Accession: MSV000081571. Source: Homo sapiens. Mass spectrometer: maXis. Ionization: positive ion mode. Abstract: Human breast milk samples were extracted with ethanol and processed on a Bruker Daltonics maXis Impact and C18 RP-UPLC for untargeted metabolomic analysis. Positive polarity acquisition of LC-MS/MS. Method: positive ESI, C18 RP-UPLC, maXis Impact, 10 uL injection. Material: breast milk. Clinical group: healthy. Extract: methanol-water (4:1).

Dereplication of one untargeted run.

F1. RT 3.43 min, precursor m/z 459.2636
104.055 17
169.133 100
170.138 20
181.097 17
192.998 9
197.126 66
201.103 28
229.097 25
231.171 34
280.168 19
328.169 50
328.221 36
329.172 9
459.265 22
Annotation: Likely formula C21H38N4O5S ([M+H]+, ion C21H39N4O5S+). Class: Carboxylic acids and derivatives.
Fragment ions: 169.133 C9H17N2O+ | 181.097 C9H13N2O2+ | 201.103 C12H13N2O+ | 231.171 C11H23N2O3+ | 328.169 C15H26N3O3S+ | 328.221 C16H30N3O4+ | 459.265 precursor
Structure candidates for C21H38N4O5S [M+H]+, most likely first: CSCCC(N)C(=O)N1CCCC1C(=O)NC(C(=O)NC(CC(C)C)C(=O)O)C(C)C (in silico) (0.14) | CCC(C)C(NC(=O)C(NC(=O)C1CCCN1C(=O)C(N)CCSC)C(C)C)C(=O)O (in silico) (0.09) | none of these (0.77)

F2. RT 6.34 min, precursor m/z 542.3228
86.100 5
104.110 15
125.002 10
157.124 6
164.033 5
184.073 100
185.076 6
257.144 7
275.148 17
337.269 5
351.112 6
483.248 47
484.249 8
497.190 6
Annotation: Composition C26H50NNaO7P+; not identified further. Class: Glycerophospholipids.
Fragment ions: 337.269 C19H38NaO3+ | 483.248 C23H41NaO7P+ (loss of C3H9N)

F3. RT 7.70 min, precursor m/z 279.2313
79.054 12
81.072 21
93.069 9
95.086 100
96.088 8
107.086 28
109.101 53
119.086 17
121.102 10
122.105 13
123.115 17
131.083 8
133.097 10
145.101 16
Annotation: Composition C18H31O2+; not identified further.
Fragment ions: 79.054 C6H7+ | 95.086 C7H11+ | 107.086 C8H11+ | 109.101 C8H13+ | 119.086 C9H11+ | 121.102 C9H13+ | 145.101 C11H13+

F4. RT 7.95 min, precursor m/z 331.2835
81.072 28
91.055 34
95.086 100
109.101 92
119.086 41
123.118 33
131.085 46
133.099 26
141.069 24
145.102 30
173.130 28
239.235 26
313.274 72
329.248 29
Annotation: Likely formula C19H38O4 ([M+H]+, ion C19H39O4+).
Fragment ions: 91.055 C7H7+ | 95.086 C7H11+ | 109.101 C8H13+ | 119.086 C9H11+ | 131.085 C10H11+ | 145.102 C11H13+ | 239.235 C16H31O+ (loss of C3H8O3) | 313.274 C19H37O3+ (loss of H2O)
